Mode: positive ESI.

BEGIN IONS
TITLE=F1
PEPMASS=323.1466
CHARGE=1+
97.0649 365 C6H9O+
99.0442 331 C5H7O2+
101.0599 252 C5H9O2+
109.0651 181 C7H9O+
111.0806 999 C7H11O+
123.0417 249 C5H8NaO2+
123.0807 346
209.0788 397 C9H14NaO4+
263.1255 449 C13H20NaO4+ (loss of C2H4O2)
323.1468 751 C15H24NaO6+ precursor
END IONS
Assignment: Ion formula C15H24NaO6+; adduct and structure open. This ion alone may not settle the call. RT 206 s.

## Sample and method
Organism: Mus musculus
MS platform: Q Exactive
Study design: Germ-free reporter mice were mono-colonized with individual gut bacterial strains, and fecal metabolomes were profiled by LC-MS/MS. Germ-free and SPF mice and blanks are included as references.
Sample metadata: material: feces; treatment: mono-colonized with Parabacteroides goldsteinii
Project: Mono-Colonized GF Reporter Mice
Repository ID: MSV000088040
